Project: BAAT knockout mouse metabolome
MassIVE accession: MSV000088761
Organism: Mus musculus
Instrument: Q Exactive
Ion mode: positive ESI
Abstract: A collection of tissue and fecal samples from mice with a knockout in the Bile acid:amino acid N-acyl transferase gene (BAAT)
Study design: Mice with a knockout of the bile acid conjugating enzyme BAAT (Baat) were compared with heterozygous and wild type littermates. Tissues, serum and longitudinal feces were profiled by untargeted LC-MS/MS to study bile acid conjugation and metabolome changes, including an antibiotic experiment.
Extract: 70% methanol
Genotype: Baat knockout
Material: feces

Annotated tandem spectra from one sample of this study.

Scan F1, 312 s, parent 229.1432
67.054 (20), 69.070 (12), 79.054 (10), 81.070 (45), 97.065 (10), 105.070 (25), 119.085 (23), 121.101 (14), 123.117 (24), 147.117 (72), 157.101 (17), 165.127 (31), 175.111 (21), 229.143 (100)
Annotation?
Lipid FA 12:2;O2 (C12H20O4, [M+H]+), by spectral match. Belongs to fatty acid.
Peak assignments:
67.054 C5H7+
69.070 C5H9+
79.054 C6H7+
81.070 C6H9+
97.065 C6H9O+
105.070 C8H9+
119.085 C9H11+
123.117 C9H15+
147.117 C11H15+
157.101 C12H13+
165.127 C11H17O+
175.111 C12H15O+
229.143 C12H21O4+ (precursor)

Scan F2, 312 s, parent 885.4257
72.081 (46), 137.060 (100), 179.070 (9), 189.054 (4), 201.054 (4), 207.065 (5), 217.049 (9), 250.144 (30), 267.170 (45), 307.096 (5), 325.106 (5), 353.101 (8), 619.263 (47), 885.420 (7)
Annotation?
Unknown.

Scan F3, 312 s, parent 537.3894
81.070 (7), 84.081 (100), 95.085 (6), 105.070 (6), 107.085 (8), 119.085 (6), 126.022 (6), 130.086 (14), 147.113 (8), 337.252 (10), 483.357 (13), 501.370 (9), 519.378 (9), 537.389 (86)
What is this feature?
[M+H]+ of C30H52N2O6: Lys-CA, CC(CCC(=O)NC(CCCCN)C(=O)O)C1CCC2C3C(O)CC4CC(O)CCC4(C)C3CC(O)C12C, or an isomer much like it. Class: Steroids and steroid derivatives.
Peak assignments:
81.070 C6H9+
84.081 C5H10N+
95.085 C7H11+
105.070 C8H9+
107.085 C8H11+
119.085 C9H11+
130.086 C6H12NO2+
147.113 C6H15N2O2+
483.357 C30H47N2O3+
501.370 C30H49N2O4+
519.378 C30H51N2O5+
537.389 C30H53N2O6+ (precursor)
Possible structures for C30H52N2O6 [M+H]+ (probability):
30% Lys-CA, CC(CCC(=O)NC(CCCCN)C(=O)O)C1CCC2C3C(O)CC4CC(O)CCC4(C)C3CC(O)C12C
70% none of these

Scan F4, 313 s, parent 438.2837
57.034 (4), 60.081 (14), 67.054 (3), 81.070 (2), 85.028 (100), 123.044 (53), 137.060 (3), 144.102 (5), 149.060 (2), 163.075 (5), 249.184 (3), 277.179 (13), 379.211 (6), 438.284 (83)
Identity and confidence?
Fragments are those of a acylcarnitine. Mass fits CAR 17:4;O2, C24H39NO6, as [M+H]+. Only the carbons, unsaturation and extra oxygens of the chain are known.
Peak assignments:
57.034 C3H5O+
60.081 C3H10N+
85.028 C4H5O2+
123.044 C7H7O2+
144.102 C7H14NO2+
163.075 C10H11O2+
277.179 C17H25O3+
379.211 C21H31O6+
438.284 C24H40NO6+ (precursor)

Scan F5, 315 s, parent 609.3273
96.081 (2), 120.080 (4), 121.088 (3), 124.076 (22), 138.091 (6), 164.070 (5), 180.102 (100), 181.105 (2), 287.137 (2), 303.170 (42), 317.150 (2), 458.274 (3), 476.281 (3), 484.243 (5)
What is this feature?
Ion C33H45N4O7+, likely [M+H]+ of C33H44N4O7; structure open. Class: Tetrapyrroles and derivatives.
Peak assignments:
120.080 C8H10N+
124.076 C7H10NO+
138.091 C8H12NO+
164.070 C9H10NO2+
180.102 C10H14NO2+
303.170 C17H23N2O3+
484.243 C26H34N3O6+
Possible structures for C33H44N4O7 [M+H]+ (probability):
30% CCC1=C(C)C(Cc2[nH]c(Cc3[nH]c(CC4NC(=O)C(C)=C4CCO)c(C)c3CCC(=O)O)c(CCC(=O)O)c2C)NC1=O
5% CC=C1C(=O)NC(Cc2[nH]c(Cc3[nH]c(=CC4NC(=O)C(C)C4CC)c(=CO)c3CCC(=O)O)c(CCC(=O)O)c2C)C1C
65% none of these

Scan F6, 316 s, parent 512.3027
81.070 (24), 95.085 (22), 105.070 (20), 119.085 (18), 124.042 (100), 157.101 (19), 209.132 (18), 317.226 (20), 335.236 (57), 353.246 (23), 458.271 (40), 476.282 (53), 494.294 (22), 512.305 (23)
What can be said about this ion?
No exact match. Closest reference: (((3a,7a)-3,7-dihydroxy-12-oxo-24-oxocholan-24-yl)amino)ethanesulfonic acid, CC(CCC(=O)NCCS(=O)(=O)O)C1CCC2C3C(O)CC4CC(O)CCC4(C)C3CC(=O)C12C ([M+H]+ 514.2833), shifted by -1.9793 (+CH2 -O). That gives C27H45NO6S ([M+H]+). The scaffold is a hypothesis.
Peak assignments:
81.070 C6H9+
95.085 C7H11+
105.070 C8H9+
119.085 C9H11+
124.042 C3H10NO2S+
157.101 C12H13+
209.132 C16H17+
317.226 C24H29+
335.236 C24H31O+
353.246 C24H33O2+
512.305 C27H46NO6S+ (precursor)

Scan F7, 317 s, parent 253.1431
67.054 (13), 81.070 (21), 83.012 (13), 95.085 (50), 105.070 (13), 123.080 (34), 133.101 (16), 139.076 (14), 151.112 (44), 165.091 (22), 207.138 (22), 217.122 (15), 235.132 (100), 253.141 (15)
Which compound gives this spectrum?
Ion C14H21O4+, likely [M+H]+ of C14H20O4; structure open.
Peak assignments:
67.054 C5H7+
81.070 C6H9+
83.012 C4H3O2+
95.085 C7H11+
105.070 C8H9+
123.080 C8H11O+
133.101 C10H13+
139.076 C8H11O2+
151.112 C10H15O+
165.091 C10H13O2+
207.138 C13H19O2+
217.122 C14H17O2+
235.132 C14H19O3+
253.141 C14H21O4+ (precursor)
Possible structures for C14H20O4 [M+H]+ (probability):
24% 4-hydroxy-3,5-dimethyl-5-[(E)-3-oxooct-6-enyl]furan-2-one, CC=CCCC(=O)CCC1(C)OC(=O)C(C)=C1O
5% CC1=CC(C)C(C)C(C)(C(=O)C(C)C(=O)O)C1=O
3% Chaetolactone, CCCC1(C2=C(C)C(=O)C(C)C2)OC(=O)CC1O
68% none of these

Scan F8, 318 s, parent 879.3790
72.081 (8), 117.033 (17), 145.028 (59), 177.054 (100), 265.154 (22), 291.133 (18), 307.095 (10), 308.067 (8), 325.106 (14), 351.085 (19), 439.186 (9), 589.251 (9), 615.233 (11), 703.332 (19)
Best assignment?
Ion C48H55N4O12+, likely [M+H]+ of C48H54N4O12; structure open.
Peak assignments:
72.081 C4H10N+
117.033 C8H5O+
145.028 C9H5O2+
177.054 C10H9O3+
265.154 C14H21N2O3+
291.133 C15H19N2O4+
307.095 C19H15O4+
325.106 C19H17O5+
439.186 C24H27N2O6+
615.233 C34H35N2O9+
703.332 C38H47N4O9+
Possible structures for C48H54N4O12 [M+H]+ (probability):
14% COc1cc(C=CC(=O)NCCCCNC(=O)C=Cc2cc(OC)c3c(c2)C(C(=O)NCCCCNC(=O)C=Cc2ccc(O)c(OC)c2)C(c2ccc(O)c(OC)c2)O3)ccc1O (in silico)
86% none of these

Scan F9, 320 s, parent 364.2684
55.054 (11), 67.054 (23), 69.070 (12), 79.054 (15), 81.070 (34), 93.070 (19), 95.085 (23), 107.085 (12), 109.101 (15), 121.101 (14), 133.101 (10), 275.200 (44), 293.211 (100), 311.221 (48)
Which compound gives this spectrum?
Ion C18H38NO6+, likely [M+NH4]+ of C18H34O6; structure open. Class: Fatty Acyls.
Peak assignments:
55.054 C4H7+
67.054 C5H7+
69.070 C5H9+
79.054 C6H7+
81.070 C6H9+
93.070 C7H9+
95.085 C7H11+
107.085 C8H11+
109.101 C8H13+
133.101 C10H13+
275.200 C18H27O2+
293.211 C18H29O3+
311.221 C18H31O4+
Possible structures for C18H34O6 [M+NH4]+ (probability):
46% Phloionic acid, O=C(O)CCCCCCCC(O)C(O)CCCCCCCC(=O)O
54% none of these

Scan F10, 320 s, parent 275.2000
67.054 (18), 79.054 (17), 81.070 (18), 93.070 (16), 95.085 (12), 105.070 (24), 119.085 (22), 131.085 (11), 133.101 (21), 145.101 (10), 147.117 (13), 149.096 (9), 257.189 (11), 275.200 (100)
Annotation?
The ion is C18H27O2+. Possibly formed in the source.
Peak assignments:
67.054 C5H7+
79.054 C6H7+
81.070 C6H9+
93.070 C7H9+
95.085 C7H11+
105.070 C8H9+
119.085 C9H11+
131.085 C10H11+
133.101 C10H13+
145.101 C11H13+
147.117 C11H15+
149.096 C10H13O+
257.189 C18H25O+
275.200 C18H27O2+ (precursor)

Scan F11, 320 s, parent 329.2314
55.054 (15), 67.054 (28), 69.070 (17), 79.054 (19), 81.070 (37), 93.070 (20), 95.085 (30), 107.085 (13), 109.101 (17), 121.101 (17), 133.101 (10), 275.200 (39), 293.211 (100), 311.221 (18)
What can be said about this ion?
The ion is C18H33O5+. Class: Fatty Acyls.
Peak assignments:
55.054 C4H7+
67.054 C5H7+
69.070 C5H9+
79.054 C6H7+
81.070 C6H9+
93.070 C7H9+
95.085 C7H11+
107.085 C8H11+
109.101 C8H13+
133.101 C10H13+
275.200 C18H27O2+
293.211 C18H29O3+
311.221 C18H31O4+

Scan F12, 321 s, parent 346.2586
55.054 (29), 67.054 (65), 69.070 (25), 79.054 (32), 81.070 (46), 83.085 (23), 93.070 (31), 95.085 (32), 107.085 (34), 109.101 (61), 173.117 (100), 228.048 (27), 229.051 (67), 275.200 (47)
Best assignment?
Ion C18H36NO5+, likely [M+NH4]+ of C18H32O5; structure open. Class: Fatty Acyls.
Peak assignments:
55.054 C4H7+
67.054 C5H7+
69.070 C5H9+
79.054 C6H7+
81.070 C6H9+
83.085 C6H11+
93.070 C7H9+
95.085 C7H11+
107.085 C8H11+
109.101 C8H13+
173.117 C9H17O3+
275.200 C18H27O2+

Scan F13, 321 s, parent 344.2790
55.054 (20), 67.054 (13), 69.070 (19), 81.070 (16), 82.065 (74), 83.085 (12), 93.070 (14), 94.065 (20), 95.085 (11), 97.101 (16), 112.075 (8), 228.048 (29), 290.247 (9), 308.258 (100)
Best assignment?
The ion is C19H38NO4+.
Peak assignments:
55.054 C4H7+
67.054 C5H7+
69.070 C5H9+
81.070 C6H9+
82.065 C5H8N+
83.085 C6H11+
93.070 C7H9+
94.065 C6H8N+
95.085 C7H11+
97.101 C7H13+
112.075 C6H10NO+
290.247 C19H32NO+
308.258 C19H34NO2+

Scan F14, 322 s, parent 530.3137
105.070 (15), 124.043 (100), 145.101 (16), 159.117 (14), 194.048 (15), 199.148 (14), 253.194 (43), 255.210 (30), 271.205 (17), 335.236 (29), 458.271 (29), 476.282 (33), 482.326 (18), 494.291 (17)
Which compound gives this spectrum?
Ion C27H48NO7S+, likely [M+H]+ of C27H47NO7S; structure open. Class: Steroids and steroid derivatives.
Peak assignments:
105.070 C8H9+
124.043 C3H10NO2S+
145.101 C11H13+
159.117 C12H15+
194.048 C6H12NO4S+
199.148 C15H19+
253.194 C19H25+
255.210 C19H27+
271.205 C19H27O+
335.236 C24H31O+
458.271 C27H40NO3S+
476.282 C27H42NO4S+
494.291 C27H44NO5S+

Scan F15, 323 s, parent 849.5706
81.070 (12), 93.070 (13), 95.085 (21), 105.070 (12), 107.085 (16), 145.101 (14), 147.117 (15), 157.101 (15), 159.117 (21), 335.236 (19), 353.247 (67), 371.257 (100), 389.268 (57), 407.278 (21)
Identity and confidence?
The ion is C48H81O12+. Class: Steroids and steroid derivatives.
Peak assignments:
81.070 C6H9+
93.070 C7H9+
95.085 C7H11+
105.070 C8H9+
107.085 C8H11+
145.101 C11H13+
147.117 C11H15+
157.101 C12H13+
159.117 C12H15+
335.236 C24H31O+
353.247 C24H33O2+
371.257 C24H35O3+
389.268 C24H37O4+
407.278 C24H39O5+
Possible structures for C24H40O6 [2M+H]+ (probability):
30% CC(CCC(=O)O)C1CCC2C3C(O)C(O)C4CC(O)CCC4(C)C3CC(O)C12C
7% 1beta-Hydroxycholic acid, CC(CCC(=O)O)C1CCC2C3C(O)CC4CC(O)CC(O)C4(C)C3CC(O)C12C
6% 2b-Hydroxycholate, CC(CCC(=O)O)C1CCC2C3C(O)CC4CC(O)C(O)CC4(C)C3CC(O)C12C
4% CC(CCC(=O)O)C1CCC2C3C(O)CC4(O)CC(O)CCC4(C)C3CC(O)C12C
53% none of these

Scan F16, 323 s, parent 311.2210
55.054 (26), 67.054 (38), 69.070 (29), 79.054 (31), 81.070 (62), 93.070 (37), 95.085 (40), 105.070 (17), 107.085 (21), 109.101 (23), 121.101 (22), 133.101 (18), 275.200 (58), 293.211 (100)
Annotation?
The ion is C18H31O4+. Class: Fatty Acyls.
Peak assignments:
55.054 C4H7+
67.054 C5H7+
69.070 C5H9+
79.054 C6H7+
81.070 C6H9+
93.070 C7H9+
95.085 C7H11+
105.070 C8H9+
107.085 C8H11+
109.101 C8H13+
133.101 C10H13+
275.200 C18H27O2+
293.211 C18H29O3+

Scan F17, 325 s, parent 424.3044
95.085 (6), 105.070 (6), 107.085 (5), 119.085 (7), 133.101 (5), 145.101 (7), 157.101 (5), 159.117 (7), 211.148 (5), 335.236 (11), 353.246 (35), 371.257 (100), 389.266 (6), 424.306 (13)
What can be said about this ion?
[M+NH4]+, C24H38O5, CC(CCC(=O)O)C1CCC2C3C(O)CC4CC(=O)CCC4(C)C3CC(O)C12C, 3-Dehydrocholic acid [level 2]. (Lipids and lipid-like molecules > Steroids and steroid derivatives).
Peak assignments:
95.085 C7H11+
105.070 C8H9+
107.085 C8H11+
119.085 C9H11+
133.101 C10H13+
145.101 C11H13+
157.101 C12H13+
159.117 C12H15+
211.148 C16H19+
335.236 C24H31O+
353.246 C24H33O2+
371.257 C24H35O3+
424.306 C24H42NO5+ (precursor)

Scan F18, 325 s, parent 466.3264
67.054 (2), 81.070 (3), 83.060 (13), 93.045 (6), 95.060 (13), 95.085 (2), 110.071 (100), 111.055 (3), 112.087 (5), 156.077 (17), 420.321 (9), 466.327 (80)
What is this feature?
The ion is C25H44N3O5+.
Peak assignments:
83.060 C4H7N2+
93.045 C5H5N2+
95.060 C5H7N2+
110.071 C5H8N3+
112.087 C5H10N3+
156.077 C6H10N3O2+
420.321 C24H42N3O3+
466.327 C25H44N3O5+ (precursor)

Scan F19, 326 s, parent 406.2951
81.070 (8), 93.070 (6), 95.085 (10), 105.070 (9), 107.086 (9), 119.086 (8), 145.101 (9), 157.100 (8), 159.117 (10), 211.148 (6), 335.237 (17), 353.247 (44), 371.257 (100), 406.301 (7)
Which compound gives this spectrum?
The ion is C24H40NO4+. Class: Steroids and steroid derivatives.
Peak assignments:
81.070 C6H9+
93.070 C7H9+
95.085 C7H11+
105.070 C8H9+
107.086 C8H11+
119.086 C9H11+
145.101 C11H13+
157.100 C12H13+
159.117 C12H15+
211.148 C16H19+
335.237 C24H31O+
353.247 C24H33O2+
371.257 C24H35O3+

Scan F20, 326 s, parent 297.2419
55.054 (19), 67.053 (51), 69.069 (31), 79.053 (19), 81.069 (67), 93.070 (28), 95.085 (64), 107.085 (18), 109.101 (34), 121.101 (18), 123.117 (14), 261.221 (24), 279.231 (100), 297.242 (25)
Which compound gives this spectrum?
The ion is C18H33O3+.
Peak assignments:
55.054 C4H7+
67.053 C5H7+
69.069 C5H9+
81.069 C6H9+
93.070 C7H9+
95.085 C7H11+
107.085 C8H11+
109.101 C8H13+
123.117 C9H15+
261.221 C18H29O+
279.231 C18H31O2+
297.242 C18H33O3+ (precursor)

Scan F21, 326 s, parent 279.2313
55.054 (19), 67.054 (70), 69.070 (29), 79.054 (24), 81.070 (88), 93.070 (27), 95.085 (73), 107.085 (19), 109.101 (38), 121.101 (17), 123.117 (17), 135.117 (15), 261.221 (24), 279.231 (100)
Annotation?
The ion is C18H31O2+. Class: Fatty Acyls. Possibly an in-source product of F20.
Peak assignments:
55.054 C4H7+
67.054 C5H7+
69.070 C5H9+
79.054 C6H7+
81.070 C6H9+
93.070 C7H9+
95.085 C7H11+
107.085 C8H11+
109.101 C8H13+
123.117 C9H15+
135.117 C10H15+
261.221 C18H29O+
279.231 C18H31O2+ (precursor)

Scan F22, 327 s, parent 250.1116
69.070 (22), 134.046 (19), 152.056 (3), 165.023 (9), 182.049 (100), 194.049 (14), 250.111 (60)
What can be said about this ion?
The ion is C11H16N5S+.
Peak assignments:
69.070 C5H9+
134.046 C5H4N5+
165.023 C6H5N4S+
182.049 C6H8N5S+
194.049 C7H8N5S+
250.111 C11H16N5S+ (precursor)

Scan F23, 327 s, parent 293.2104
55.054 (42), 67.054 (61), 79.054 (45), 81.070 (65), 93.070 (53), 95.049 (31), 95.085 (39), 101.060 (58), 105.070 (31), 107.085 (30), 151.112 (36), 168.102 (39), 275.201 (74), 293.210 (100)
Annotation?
The ion is C18H29O3+. Class: Fatty Acyls.
Peak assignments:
55.054 C4H7+
67.054 C5H7+
79.054 C6H7+
81.070 C6H9+
93.070 C7H9+
95.049 C6H7O+
95.085 C7H11+
101.060 C5H9O2+
105.070 C8H9+
107.085 C8H11+
151.112 C10H15O+
275.201 C18H27O2+
293.210 C18H29O3+ (precursor)

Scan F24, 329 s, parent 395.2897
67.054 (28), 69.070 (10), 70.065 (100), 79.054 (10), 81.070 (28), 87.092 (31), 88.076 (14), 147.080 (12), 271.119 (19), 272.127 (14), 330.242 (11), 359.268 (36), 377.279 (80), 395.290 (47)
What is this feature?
Ion C22H39N2O4+, likely [M+H]+ of C22H38N2O4; structure open.
Peak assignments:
67.054 C5H7+
69.070 C5H9+
70.065 C4H8N+
79.054 C6H7+
81.070 C6H9+
87.092 C4H11N2+
88.076 C4H10NO+
147.080 C10H11O+
330.242 C21H32NO2+
359.268 C22H35N2O2+
377.279 C22H37N2O3+
395.290 C22H39N2O4+ (precursor)

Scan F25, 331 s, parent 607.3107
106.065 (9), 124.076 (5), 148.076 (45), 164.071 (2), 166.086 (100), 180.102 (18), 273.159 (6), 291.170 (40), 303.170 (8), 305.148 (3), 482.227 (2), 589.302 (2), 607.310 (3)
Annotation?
The ion is C33H43N4O7+. Class: Tetrapyrroles and derivatives.
Peak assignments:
106.065 C7H8N+
124.076 C7H10NO+
148.076 C9H10NO+
166.086 C9H12NO2+
180.102 C10H14NO2+
273.159 C16H21N2O2+
291.170 C16H23N2O3+
303.170 C17H23N2O3+
607.310 C33H43N4O7+ (precursor)

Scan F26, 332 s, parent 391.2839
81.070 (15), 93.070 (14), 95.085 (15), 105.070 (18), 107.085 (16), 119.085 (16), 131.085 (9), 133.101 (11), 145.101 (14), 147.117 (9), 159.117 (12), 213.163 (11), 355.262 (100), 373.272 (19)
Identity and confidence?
Putatively cholic acid (C24H40O5, [M+H-H2O]+): C1C(O)C2C(CC(O)C3(C)C(C(C)CCC(=O)O)CCC23)C2(C)CCC(O)CC12.
Peak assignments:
81.070 C6H9+
93.070 C7H9+
95.085 C7H11+
105.070 C8H9+
107.085 C8H11+
119.085 C9H11+
131.085 C10H11+
133.101 C10H13+
145.101 C11H13+
147.117 C11H15+
159.117 C12H15+
213.163 C16H21+
355.262 C24H35O2+
373.272 C24H37O3+

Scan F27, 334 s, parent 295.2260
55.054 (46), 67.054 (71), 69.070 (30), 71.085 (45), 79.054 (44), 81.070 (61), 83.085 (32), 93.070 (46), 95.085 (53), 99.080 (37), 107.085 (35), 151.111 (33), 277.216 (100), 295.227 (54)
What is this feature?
The ion is C18H31O3+.
Peak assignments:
55.054 C4H7+
67.054 C5H7+
69.070 C5H9+
71.085 C5H11+
79.054 C6H7+
81.070 C6H9+
83.085 C6H11+
93.070 C7H9+
95.085 C7H11+
99.080 C6H11O+
107.085 C8H11+
151.111 C10H15O+
277.216 C18H29O2+
295.227 C18H31O3+ (precursor)

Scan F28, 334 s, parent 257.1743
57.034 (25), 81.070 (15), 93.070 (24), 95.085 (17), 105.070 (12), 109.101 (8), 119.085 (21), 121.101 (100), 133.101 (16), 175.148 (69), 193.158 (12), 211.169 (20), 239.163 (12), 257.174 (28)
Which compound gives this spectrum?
Ion C14H25O4+, likely [M+H]+ of C14H24O4; structure open.
Peak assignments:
57.034 C3H5O+
81.070 C6H9+
93.070 C7H9+
95.085 C7H11+
105.070 C8H9+
109.101 C8H13+
119.085 C9H11+
133.101 C10H13+
175.148 C13H19+
193.158 C13H21O+
211.169 C13H23O2+
239.163 C14H23O3+
257.174 C14H25O4+ (precursor)

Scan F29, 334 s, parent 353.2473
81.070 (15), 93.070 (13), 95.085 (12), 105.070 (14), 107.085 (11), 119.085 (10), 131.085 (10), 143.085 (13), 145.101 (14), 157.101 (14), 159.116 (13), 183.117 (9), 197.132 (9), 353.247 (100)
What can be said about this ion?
The ion is C24H33O2+. Class: Steroids and steroid derivatives.
Peak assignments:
81.070 C6H9+
93.070 C7H9+
95.085 C7H11+
105.070 C8H9+
107.085 C8H11+
119.085 C9H11+
131.085 C10H11+
143.085 C11H11+
145.101 C11H13+
157.101 C12H13+
159.116 C12H15+
183.117 C14H15+
197.132 C15H17+
353.247 C24H33O2+ (precursor)

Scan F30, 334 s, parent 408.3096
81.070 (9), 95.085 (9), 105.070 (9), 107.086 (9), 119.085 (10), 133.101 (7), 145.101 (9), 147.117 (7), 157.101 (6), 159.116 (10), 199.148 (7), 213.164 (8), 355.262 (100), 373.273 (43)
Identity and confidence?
The ion is C24H42NO4+. Class: Steroids and steroid derivatives.
Peak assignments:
81.070 C6H9+
95.085 C7H11+
105.070 C8H9+
107.086 C8H11+
119.085 C9H11+
133.101 C10H13+
145.101 C11H13+
147.117 C11H15+
157.101 C12H13+
159.116 C12H15+
199.148 C15H19+
213.164 C16H21+
355.262 C24H35O2+
373.273 C24H37O3+

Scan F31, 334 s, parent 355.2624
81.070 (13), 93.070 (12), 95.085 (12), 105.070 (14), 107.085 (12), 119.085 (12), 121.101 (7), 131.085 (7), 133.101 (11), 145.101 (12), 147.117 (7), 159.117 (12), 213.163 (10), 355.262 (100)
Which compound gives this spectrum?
The ion is C24H35O2+. Class: Steroids and steroid derivatives. Possibly formed in the source.
Peak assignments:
81.070 C6H9+
93.070 C7H9+
95.085 C7H11+
105.070 C8H9+
107.085 C8H11+
119.085 C9H11+
131.085 C10H11+
133.101 C10H13+
145.101 C11H13+
147.117 C11H15+
159.117 C12H15+
213.163 C16H21+
355.262 C24H35O2+ (precursor)

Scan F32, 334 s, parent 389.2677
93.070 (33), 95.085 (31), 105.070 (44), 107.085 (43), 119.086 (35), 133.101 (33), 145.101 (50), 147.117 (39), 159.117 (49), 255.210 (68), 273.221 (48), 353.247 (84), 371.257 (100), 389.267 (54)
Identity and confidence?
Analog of 9-acetyl-17-hydroxy-10,14-dimethyl-20-oxahexacyclo[11.9.0.0<2,10>.0<4,9>.0<14, 19>.0<19,21>]docosane (CC(=O)C12CCCCC1CC1C3CC4OC45CC(O)CCC5(C)C3CCC12C); mass difference +1.9793, +O -CH2. Formula C24H36O4, [M+H]+. The link is tentative.
Peak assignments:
93.070 C7H9+
95.085 C7H11+
105.070 C8H9+
107.085 C8H11+
119.086 C9H11+
133.101 C10H13+
145.101 C11H13+
147.117 C11H15+
159.117 C12H15+
353.247 C24H33O2+
371.257 C24H35O3+
389.267 C24H37O4+ (precursor)

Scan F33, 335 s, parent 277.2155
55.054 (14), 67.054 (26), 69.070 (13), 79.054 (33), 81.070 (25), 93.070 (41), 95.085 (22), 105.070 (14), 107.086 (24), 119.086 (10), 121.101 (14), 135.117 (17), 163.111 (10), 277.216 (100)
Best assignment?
The ion is C18H29O2+.
Peak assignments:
55.054 C4H7+
67.054 C5H7+
69.070 C5H9+
79.054 C6H7+
81.070 C6H9+
93.070 C7H9+
95.085 C7H11+
105.070 C8H9+
107.086 C8H11+
119.086 C9H11+
135.117 C10H15+
163.111 C11H15O+
277.216 C18H29O2+ (precursor)
